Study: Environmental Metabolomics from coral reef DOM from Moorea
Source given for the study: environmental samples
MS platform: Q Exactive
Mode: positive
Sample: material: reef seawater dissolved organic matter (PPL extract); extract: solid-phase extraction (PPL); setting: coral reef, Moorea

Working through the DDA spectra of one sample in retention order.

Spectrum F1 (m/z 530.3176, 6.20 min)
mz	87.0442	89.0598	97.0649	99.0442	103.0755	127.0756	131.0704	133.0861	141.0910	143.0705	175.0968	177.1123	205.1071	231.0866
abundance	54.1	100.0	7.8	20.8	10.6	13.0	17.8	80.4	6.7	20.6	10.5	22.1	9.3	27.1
assignment	C4H7O2+	C4H9O2+	C6H9O+	C5H7O2+	C5H11O2+	C7H11O2+	C6H11O3+	-	C8H13O2+	C7H11O3+	C8H15O4+	-	C9H17O5+	C10H15O6+
Call: C23H48NO12+; most likely C23H44O12 as [M+NH4]+. No structure assigned. Confidence 0.96.

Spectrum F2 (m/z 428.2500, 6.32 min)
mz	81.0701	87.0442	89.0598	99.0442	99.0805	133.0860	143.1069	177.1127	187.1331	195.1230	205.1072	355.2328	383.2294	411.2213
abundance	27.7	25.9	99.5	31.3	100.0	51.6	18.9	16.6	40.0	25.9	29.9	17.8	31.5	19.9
assignment	C6H9+	C4H7O2+	C4H9O2+	C5H7O2+	C6H11O+	-	C8H15O2+	-	C10H19O3+	C8H19O5+	C9H17O5+	C16H35O8+ (loss of C2H3NO2)	-	C18H35O10+ (loss of NH3)
Call: C18H38NO10+; most likely C18H34O10 as [M+NH4]+. No structure assigned. Confidence 0.82.

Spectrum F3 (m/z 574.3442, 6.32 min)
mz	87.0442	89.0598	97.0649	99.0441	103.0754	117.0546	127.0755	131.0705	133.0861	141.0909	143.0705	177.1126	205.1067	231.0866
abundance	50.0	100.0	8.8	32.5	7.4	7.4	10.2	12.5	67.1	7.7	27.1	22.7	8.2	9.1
assignment	C4H7O2+	C4H9O2+	C6H9O+	C5H7O2+	C5H11O2+	C5H9O3+	C7H11O2+	C6H11O3+	-	C8H13O2+	C7H11O3+	-	C9H17O5+	C10H15O6+
Call: C25H52NO13+; most likely C25H48O13 as [M+NH4]+. No structure assigned. Confidence 0.99.

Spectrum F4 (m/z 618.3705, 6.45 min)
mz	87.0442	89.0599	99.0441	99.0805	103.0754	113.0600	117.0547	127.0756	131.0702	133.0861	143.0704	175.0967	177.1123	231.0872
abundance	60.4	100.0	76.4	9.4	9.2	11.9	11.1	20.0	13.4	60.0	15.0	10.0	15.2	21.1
assignment	C4H7O2+	C4H9O2+	C5H7O2+	C6H11O+	C5H11O2+	C6H9O2+	C5H9O3+	C7H11O2+	C6H11O3+	-	C7H11O3+	C8H15O4+	-	C10H15O6+
Call: C27H56NO14+; most likely C27H52O14 as [M+NH4]+. No structure assigned. Confidence 0.95.

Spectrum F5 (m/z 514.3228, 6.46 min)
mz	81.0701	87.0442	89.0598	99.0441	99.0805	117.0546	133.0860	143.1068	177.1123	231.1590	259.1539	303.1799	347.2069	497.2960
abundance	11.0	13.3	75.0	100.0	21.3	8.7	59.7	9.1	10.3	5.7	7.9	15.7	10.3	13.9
assignment	C6H9+	C4H7O2+	C4H9O2+	C5H7O2+	C6H11O+	C5H9O3+	-	C8H15O2+	-	C12H23O4+	C13H23O5+	-	-	C23H45O11+ (loss of NH3)
Call: C23H48NO11+; most likely C23H44O11 as [M+NH4]+. No structure assigned. Confidence 0.96.

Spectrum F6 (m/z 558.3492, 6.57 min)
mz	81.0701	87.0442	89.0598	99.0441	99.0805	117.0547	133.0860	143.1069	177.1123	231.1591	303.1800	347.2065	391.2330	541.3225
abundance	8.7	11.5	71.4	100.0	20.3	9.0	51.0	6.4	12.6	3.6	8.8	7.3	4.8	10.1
assignment	C6H9+	C4H7O2+	C4H9O2+	C5H7O2+	C6H11O+	C5H9O3+	-	C8H15O2+	-	-	C15H27O6+	-	-	C25H49O12+ (loss of NH3)
Call: C25H52NO12+; most likely C25H48O12 as [M+NH4]+. No structure assigned. Confidence 0.99.

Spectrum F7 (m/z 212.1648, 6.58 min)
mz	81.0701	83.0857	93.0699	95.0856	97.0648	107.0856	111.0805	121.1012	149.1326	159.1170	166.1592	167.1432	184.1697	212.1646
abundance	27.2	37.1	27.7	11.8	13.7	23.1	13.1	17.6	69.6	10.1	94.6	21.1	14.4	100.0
assignment	C6H9+	C6H11+	C7H9+	C7H11+	C6H9O+	C8H11+	C7H11O+	C9H13+ (loss of C3H9NO2)	C11H17+ (loss of CH5NO2)	C12H15+ (loss of 2 H2O + NH3)	C11H20N+ (loss of CH2O2)	C11H19O+ (loss of CH3NO)	C11H22NO+ (loss of CO)	precursor
Call: Ion formula C12H22NO2+; adduct and structure open. Confidence 1.00.

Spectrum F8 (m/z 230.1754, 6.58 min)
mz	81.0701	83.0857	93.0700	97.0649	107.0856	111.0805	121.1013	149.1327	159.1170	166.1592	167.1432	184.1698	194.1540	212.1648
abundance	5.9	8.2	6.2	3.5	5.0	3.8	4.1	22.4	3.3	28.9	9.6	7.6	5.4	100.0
assignment	C6H9+	C6H11+	C7H9+	-	C8H11+	-	C9H13+	C11H17+ (loss of CH7NO3)	-	C11H20N+ (loss of CH2O2 + H2O)	C11H19O+ (loss of CH5NO2)	C11H22NO+ (loss of CH2O2)	C12H20NO+ (loss of 2 H2O)	C12H22NO2+ (loss of H2O)
Call: C12H24NO3+; most likely C12H23NO3 as [M+H]+. No structure assigned. Likely class: Fatty Acyls. Confidence 0.98.
Candidates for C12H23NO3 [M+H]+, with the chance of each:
- 12-amino-12-oxododecanoic acid, NC(=O)CCCCCCCCCCC(=O)O (in silico): 0.21
- other: 0.79

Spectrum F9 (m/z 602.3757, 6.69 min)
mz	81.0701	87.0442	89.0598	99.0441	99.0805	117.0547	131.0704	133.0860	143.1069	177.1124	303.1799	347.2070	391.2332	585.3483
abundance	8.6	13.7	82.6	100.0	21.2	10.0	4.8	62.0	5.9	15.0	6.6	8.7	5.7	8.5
assignment	C6H9+	C4H7O2+	C4H9O2+	C5H7O2+	C6H11O+	C5H9O3+	C6H11O3+	-	C8H15O2+	-	C15H27O6+	-	-	C27H53O13+ (loss of NH3)
Call: C27H56NO13+; most likely C27H52O13 as [M+NH4]+. No structure assigned. Confidence 1.00.

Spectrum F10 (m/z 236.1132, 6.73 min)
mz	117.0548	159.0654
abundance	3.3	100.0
assignment	-	C7H11O4+ (loss of C2H7NO2)
Call: Ion formula C9H18NO6+; adduct and structure open. Confidence 1.00.
Candidates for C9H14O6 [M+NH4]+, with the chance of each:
- triacetin, CC(=O)OCC(COC(C)=O)OC(C)=O: 0.32
- other: 0.68

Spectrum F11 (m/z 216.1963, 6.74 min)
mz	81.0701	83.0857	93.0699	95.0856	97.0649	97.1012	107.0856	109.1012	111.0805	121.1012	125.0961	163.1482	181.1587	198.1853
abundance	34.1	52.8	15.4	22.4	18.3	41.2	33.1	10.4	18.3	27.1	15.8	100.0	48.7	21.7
assignment	C6H9+	C6H11+	C7H9+	C7H11+	C6H9O+	C7H13+	C8H11+	C8H13+	C7H11O+	C9H13+ (loss of C3H13NO2)	-	C12H19+ (loss of 2 H2O + NH3)	C12H21O+ (loss of H2O + NH3)	C12H24NO+ (loss of H2O)
Call: Ion formula C12H26NO2+; adduct and structure open. Confidence 1.00.

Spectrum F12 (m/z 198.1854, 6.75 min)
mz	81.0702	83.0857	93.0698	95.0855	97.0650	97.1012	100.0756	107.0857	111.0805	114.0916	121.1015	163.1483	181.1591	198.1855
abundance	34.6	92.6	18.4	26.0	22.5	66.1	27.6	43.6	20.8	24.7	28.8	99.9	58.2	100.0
assignment	C6H9+	C6H11+	C7H9+	C7H11+	C6H9O+	C7H13+	C5H10NO+ (loss of C7H14)	C8H11+ (loss of C4H13NO)	C7H11O+ (loss of C5H13N)	C6H12NO+ (loss of C6H12)	C9H13+ (loss of C3H11NO)	C12H19+ (loss of H2O + NH3)	C12H21O+ (loss of NH3)	precursor
Call: Ion formula C12H24NO+; adduct and structure open. Confidence 1.00. Co-elutes with F11, which gives this ion as a fragment: possibly formed in the source.

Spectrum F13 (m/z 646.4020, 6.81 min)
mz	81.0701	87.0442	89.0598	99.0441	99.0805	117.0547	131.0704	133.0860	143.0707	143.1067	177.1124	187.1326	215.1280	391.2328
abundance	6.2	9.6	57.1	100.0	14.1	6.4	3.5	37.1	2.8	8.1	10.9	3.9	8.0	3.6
assignment	C6H9+	C4H7O2+	C4H9O2+	C5H7O2+	C6H11O+	C5H9O3+	-	-	-	C8H15O2+	-	-	C11H19O4+	-
Call: C29H60NO14+; most likely C29H56O14 as [M+NH4]+. No structure assigned. Likely class: Carboxylic acids and derivatives. Confidence 0.99.
Candidates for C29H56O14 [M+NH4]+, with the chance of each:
- C#CCOCCOCCOCCOCCOCCOCCOCCOCCOCCOCCOCCOCCOCCO: 0.21
- other: 0.79

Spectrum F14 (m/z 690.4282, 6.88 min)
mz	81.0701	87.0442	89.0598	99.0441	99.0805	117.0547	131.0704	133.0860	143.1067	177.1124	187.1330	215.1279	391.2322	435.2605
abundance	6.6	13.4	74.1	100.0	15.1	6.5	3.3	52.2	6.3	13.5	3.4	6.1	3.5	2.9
assignment	C6H9+	C4H7O2+	C4H9O2+	C5H7O2+	C6H11O+	C5H9O3+	-	-	C8H15O2+	-	-	C11H19O4+	-	-
Call: C31H64NO15+; most likely C31H60O15 as [M+NH4]+. No structure assigned. Likely class: Organooxygen compounds. Confidence 0.99.
Candidates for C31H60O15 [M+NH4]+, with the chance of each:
- C#CCOCCOCCOCCOCCOCCOCCOCCOCCOCCOCCOCCOCCOCCOCCO: 0.19
- C=CC(=O)OCCOCCOCCOCCOCCOCCOCCOCCOCCOCCOCCOCCOCCOCC: 0.06
- other: 0.75

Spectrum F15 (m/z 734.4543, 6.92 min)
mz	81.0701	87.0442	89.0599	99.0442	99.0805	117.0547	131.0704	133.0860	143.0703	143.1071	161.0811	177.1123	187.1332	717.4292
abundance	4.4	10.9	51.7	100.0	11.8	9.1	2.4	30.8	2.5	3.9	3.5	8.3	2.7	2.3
assignment	C6H9+	C4H7O2+	C4H9O2+	C5H7O2+	C6H11O+	C5H9O3+	-	-	-	-	-	-	-	-
Call: C33H68NO16+; most likely C33H64O16 as [M+NH4]+. No structure assigned. Confidence 0.97.

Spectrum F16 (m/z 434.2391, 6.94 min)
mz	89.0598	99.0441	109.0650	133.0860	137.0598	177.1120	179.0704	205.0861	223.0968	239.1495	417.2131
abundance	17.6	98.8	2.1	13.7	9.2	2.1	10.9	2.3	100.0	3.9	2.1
assignment	C4H9O2+	C5H7O2+	-	-	C8H9O2+	-	C10H11O3+	-	C12H15O4+	-	-
Call: C20H36NO9+; most likely C20H32O9 as [M+NH4]+. No structure assigned. Confidence 0.98.

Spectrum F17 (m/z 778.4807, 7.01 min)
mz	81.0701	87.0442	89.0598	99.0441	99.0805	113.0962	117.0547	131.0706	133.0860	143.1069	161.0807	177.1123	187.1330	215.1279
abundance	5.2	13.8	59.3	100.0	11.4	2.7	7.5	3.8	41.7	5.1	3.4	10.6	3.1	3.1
assignment	C6H9+	C4H7O2+	C4H9O2+	C5H7O2+	C6H11O+	-	C5H9O3+	-	-	C8H15O2+	-	-	-	-
Call: C35H72NO17+; most likely C35H68O17 as [M+NH4]+. No structure assigned. Confidence 0.99.
Candidates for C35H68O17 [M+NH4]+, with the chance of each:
- C#CCOCCOCCOCCOCCOCCOCCOCCOCCOCCOCCOCCOCCOCCOCCOCCOCCO: 0.16
- other: 0.84

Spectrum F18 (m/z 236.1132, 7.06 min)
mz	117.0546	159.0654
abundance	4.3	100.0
assignment	C5H9O3+	C7H11O4+ (loss of C2H7NO2)
Call: Ion formula C9H18NO6+; adduct and structure open. Confidence 1.00.
Candidates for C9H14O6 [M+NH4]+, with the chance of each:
- triacetin, CC(=O)OCC(COC(C)=O)OC(C)=O: 0.32
- other: 0.68

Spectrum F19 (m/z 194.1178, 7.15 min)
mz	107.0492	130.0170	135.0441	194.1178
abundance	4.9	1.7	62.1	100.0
assignment	C7H7O+ (loss of C4H9NO)	-	C8H7O2+ (loss of C3H9N)	precursor
Call: Ion formula C11H16NO2+; adduct and structure open. Confidence 0.99.

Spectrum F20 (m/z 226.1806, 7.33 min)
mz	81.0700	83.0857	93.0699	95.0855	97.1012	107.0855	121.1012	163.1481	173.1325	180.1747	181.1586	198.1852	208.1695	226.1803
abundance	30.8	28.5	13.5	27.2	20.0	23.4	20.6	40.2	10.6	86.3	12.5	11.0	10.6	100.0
assignment	C6H9+	C6H11+	C7H9+	C7H11+	C7H13+	C8H11+	C9H13+	C12H19+ (loss of CH5NO2)	C13H17+ (loss of 2 H2O + NH3)	C12H22N+ (loss of CH2O2)	C12H21O+ (loss of CH3NO)	-	C13H22NO+ (loss of H2O)	precursor
Call: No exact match. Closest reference: Brassylic acid, O=C(O)CCCCCCCCCCCC(=O)O ([M+H-H2O]+ 227.1642), shifted by -0.9840 (+HN -O). That gives C13H24NO2+. Probably O replaced by NH (such as acid to amide); the site is not known. The formula is firmer than the structure.

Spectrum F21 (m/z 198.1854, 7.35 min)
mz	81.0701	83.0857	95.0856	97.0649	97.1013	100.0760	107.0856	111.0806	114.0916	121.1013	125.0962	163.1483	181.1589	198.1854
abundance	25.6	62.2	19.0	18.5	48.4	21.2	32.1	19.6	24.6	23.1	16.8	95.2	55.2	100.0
assignment	C6H9+	C6H11+	C7H11+	C6H9O+	C7H13+	C5H10NO+ (loss of C7H14)	C8H11+ (loss of C4H13NO)	C7H11O+ (loss of C5H13N)	C6H12NO+ (loss of C6H12)	C9H13+ (loss of C3H11NO)	C8H13O+ (loss of C4H11N)	C12H19+ (loss of H2O + NH3)	C12H21O+ (loss of NH3)	precursor
Call: Ion formula C12H24NO+; adduct and structure open. Confidence 1.00.

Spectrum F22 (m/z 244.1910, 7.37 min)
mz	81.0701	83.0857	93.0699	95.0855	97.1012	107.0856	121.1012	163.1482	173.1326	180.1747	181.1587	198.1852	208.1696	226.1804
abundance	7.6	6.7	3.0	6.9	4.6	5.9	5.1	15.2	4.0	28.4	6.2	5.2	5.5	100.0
assignment	C6H9+	C6H11+	-	C7H11+	C7H13+	C8H11+	C9H13+	C12H19+ (loss of CH7NO3)	C13H17+ (loss of H9NO3)	C12H22N+ (loss of CH2O2 + H2O)	C12H21O+ (loss of CH5NO2)	C12H24NO+ (loss of CH2O2)	C13H22NO+ (loss of 2 H2O)	C13H24NO2+ (loss of H2O)
Call: C13H26NO3+; most likely C13H25NO3 as [M+H]+. No structure assigned. Likely class: Fatty Acyls. Confidence 0.99.
Candidates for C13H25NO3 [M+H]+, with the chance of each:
- 13-amino-13-oxotridecanoic acid, NC(=O)CCCCCCCCCCCC(=O)O (in silico): 0.21
- other: 0.79

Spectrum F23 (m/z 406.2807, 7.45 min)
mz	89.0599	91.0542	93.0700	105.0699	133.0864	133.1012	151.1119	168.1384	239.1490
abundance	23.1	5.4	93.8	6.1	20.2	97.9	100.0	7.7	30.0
assignment	C4H9O2+	C7H7+	C7H9+	C8H9+	-	-	C10H15O+	C10H18NO+	C10H23O6+
Call: C20H40NO7+; most likely C20H36O7 as [M+NH4]+. No structure assigned. Confidence 0.74.

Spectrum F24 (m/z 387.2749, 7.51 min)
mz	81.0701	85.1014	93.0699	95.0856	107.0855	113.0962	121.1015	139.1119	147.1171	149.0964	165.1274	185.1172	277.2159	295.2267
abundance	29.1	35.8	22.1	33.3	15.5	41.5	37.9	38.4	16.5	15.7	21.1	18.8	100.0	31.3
assignment	C6H9+	C6H13+	C7H9+	C7H11+	C8H11+	C7H13O+	C9H13+	C9H15O+	C11H15+	C10H13O+	C11H17O+	C10H17O3+	C18H29O2+	C18H31O3+ (loss of C3H8O3)
Call: Ion formula C21H39O6+; adduct and structure open. Confidence 0.97.

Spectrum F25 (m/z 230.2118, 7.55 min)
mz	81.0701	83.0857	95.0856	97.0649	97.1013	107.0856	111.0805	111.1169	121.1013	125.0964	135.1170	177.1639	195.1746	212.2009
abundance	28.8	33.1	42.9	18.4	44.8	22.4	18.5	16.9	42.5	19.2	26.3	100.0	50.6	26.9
assignment	C6H9+	C6H11+	C7H11+	C6H9O+	C7H13+	C8H11+	C7H11O+	C8H15+	C9H13+	C8H13O+	C10H15+ (loss of C3H13NO2)	C13H21+ (loss of 2 H2O + NH3)	C13H23O+ (loss of H2O + NH3)	C13H26NO+ (loss of H2O)
Call: Ion formula C13H28NO2+; adduct and structure open. Likely class: Fatty Acyls. Confidence 0.99.

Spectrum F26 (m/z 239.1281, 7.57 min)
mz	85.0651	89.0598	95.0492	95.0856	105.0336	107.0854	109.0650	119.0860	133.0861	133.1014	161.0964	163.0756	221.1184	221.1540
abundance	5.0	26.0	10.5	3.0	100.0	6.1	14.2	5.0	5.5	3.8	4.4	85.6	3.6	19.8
assignment	C5H9O+	C4H9O2+	C6H7O+	-	C7H5O+	C8H11+	C7H9O+	C9H11+	-	-	C11H13O+ (loss of C2H6O3)	C10H11O2+ (loss of C3H8O2)	-	-
Call: C13H19O4+; most likely C13H18O4 as [M+H]+. No structure assigned. Likely class: Benzene and substituted derivatives. Confidence 0.86.

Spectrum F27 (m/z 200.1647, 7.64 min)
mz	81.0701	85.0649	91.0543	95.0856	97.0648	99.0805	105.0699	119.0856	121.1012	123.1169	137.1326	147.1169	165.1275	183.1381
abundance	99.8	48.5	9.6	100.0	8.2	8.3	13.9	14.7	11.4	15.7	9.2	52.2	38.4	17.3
assignment	C6H9+	C5H9O+	C7H7+	C7H11+	C6H9O+	C6H11O+	C8H9+ (loss of C3H13NO2)	C9H11+ (loss of C2H11NO2)	C9H13+ (loss of C2H9NO2)	C9H15+ (loss of C2H7NO2)	C10H17+ (loss of CH5NO2)	C11H15+ (loss of 2 H2O + NH3)	C11H17O+ (loss of H2O + NH3)	C11H19O2+ (loss of NH3)
Call: Ion formula C11H22NO2+; adduct and structure open. Confidence 0.96.

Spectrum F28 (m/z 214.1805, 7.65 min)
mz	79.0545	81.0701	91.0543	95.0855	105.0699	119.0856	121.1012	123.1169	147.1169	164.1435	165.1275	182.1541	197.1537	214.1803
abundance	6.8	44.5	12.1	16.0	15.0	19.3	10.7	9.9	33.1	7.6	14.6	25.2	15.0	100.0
assignment	C6H7+	C6H9+	C7H7+	C7H11+	C8H9+	C9H11+ (loss of C3H13NO2)	C9H13+ (loss of C3H11NO2)	C9H15+ (loss of C3H9NO2)	C11H15+ (loss of CH9NO2)	C11H18N+ (loss of CH6O2)	C11H17O+ (loss of CH7NO)	C11H20NO+ (loss of CH4O)	C12H21O2+ (loss of NH3)	precursor
Call: Ion formula C12H24NO2+; adduct and structure open. Confidence 1.00.

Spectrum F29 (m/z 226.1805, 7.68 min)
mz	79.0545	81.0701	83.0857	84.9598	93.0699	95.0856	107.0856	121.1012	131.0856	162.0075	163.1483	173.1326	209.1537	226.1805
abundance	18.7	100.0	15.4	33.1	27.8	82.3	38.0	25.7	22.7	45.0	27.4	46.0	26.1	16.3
assignment	C6H7+	C6H9+	C6H11+	-	C7H9+	C7H11+	C8H11+	C9H13+	C10H11+ (loss of C3H13NO2)	-	C12H19+ (loss of CH5NO2)	C13H17+ (loss of 2 H2O + NH3)	C13H21O2+ (loss of NH3)	precursor
Call: Ion formula C13H24NO2+; adduct and structure open. Confidence 0.94.

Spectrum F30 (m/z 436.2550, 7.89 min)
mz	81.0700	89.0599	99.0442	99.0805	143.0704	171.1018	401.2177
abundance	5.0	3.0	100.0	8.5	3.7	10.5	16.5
assignment	C6H9+	-	C5H7O2+	C6H11O+	-	C9H15O3+	C20H33O8+ (loss of H2O + NH3)
Call: C20H38NO9+; most likely C20H34O9 as [M+NH4]+. No structure assigned. Confidence 0.93.
